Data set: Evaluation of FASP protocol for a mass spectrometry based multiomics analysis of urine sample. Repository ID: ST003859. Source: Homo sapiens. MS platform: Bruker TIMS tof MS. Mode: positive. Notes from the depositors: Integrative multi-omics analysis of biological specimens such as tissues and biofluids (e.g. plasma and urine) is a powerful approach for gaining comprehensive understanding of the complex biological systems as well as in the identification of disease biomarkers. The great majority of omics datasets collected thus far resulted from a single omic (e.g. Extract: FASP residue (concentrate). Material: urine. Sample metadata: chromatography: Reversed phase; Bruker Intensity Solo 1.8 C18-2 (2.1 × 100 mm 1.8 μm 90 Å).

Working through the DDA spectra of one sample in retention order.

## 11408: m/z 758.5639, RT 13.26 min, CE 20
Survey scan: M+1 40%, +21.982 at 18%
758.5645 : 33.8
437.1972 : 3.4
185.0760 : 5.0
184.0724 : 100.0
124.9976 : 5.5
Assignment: PC 34:2, C42H80NO8P, [M+H]+; phosphatidylcholine by its class-specific fragments. Sum composition; the individual chains are not resolved.
Peak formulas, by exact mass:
m/z 184.0724 C5H15NO4P+
m/z 758.5645 C42H81NO8P+ (precursor)

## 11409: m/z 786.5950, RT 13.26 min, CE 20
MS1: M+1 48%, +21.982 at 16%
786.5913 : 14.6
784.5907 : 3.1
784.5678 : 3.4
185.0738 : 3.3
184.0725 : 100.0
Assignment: [M+H]+ of PC 36:2, C44H84NO8P (rule-based lipid annotation). Sum composition; the individual chains are not resolved.
Peak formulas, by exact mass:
m/z 184.0725 C5H15NO4P+
m/z 786.5913 C44H85NO8P+ (precursor)

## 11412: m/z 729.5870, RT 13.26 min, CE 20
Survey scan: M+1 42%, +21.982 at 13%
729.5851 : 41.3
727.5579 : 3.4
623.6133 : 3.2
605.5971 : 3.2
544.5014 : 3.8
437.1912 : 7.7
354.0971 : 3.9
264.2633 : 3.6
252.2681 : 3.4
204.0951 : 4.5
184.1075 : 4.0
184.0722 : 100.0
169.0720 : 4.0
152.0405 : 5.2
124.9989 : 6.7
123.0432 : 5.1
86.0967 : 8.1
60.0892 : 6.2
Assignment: Lipid: SM 36:2;O2 (C41H81N2O6P, [M+H]+). Sum composition; the individual chains are not resolved.
Peak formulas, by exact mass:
m/z 86.0967 C5H12N+
m/z 123.0432 C7H7O2+
m/z 124.9989 C2H6O4P+
m/z 184.0722 C5H15NO4P+
m/z 729.5851 C41H82N2O6P+ (precursor)

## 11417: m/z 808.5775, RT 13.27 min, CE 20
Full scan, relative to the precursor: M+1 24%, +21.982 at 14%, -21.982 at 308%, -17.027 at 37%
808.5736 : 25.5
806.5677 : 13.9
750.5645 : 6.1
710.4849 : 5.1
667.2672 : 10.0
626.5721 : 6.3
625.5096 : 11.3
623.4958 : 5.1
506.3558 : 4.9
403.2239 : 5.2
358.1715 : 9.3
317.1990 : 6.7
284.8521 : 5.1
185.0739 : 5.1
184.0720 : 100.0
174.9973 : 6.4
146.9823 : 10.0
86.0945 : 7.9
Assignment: Composition C44H84NNaO8P+; not identified further. Class: Glycerophospholipids. Another ion of the same compound would help confirm this.
Peak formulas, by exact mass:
m/z 506.3558 C24H54NNaO6P+
m/z 808.5736 C44H84NNaO8P+ (precursor)

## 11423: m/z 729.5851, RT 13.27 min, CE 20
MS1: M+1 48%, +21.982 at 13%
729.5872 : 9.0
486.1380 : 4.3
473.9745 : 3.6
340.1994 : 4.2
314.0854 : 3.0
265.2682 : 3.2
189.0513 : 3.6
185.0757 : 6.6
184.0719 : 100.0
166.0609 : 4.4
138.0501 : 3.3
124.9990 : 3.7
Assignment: Lipid: SM 36:2;O2 (C41H81N2O6P, [M+H]+). Sum composition; the individual chains are not resolved.
Peak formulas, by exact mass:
m/z 184.0719 C5H15NO4P+
m/z 729.5872 C41H82N2O6P+ (precursor)

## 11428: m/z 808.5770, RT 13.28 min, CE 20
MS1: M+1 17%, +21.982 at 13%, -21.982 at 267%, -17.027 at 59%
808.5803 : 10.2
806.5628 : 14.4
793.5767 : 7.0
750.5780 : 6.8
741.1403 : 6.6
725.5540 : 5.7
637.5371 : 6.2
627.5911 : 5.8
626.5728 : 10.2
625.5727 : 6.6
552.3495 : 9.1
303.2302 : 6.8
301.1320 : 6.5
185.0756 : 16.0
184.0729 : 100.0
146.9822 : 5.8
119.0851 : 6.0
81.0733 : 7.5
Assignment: Composition C44H84NNaO8P+; not identified further. Class: Glycerophospholipids. Another ion of the same compound would help confirm this.
Peak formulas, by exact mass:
m/z 119.0851 C9H11+
m/z 303.2302 C20H31O2+
m/z 625.5727 C39H77O5+
m/z 627.5911 C39H79O5+
m/z 750.5780 C44H81NO6P+ loss of H3NaO2
m/z 808.5803 C44H84NNaO8P+ (precursor)

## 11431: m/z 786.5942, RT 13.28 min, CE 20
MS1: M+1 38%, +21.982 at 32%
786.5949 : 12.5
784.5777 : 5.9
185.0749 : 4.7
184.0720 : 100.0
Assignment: Lipid: PC 36:2 (C44H84NO8P, [M+H]+).
Peak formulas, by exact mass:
m/z 184.0720 C5H15NO4P+
m/z 786.5949 C44H85NO8P+ (precursor)

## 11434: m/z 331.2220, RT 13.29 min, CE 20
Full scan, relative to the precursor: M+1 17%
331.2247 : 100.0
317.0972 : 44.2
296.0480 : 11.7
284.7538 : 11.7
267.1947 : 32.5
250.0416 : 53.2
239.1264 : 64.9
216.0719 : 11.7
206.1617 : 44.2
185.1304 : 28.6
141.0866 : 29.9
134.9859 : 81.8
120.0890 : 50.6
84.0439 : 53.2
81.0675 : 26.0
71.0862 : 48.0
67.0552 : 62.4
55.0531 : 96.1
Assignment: No confident match or formula.
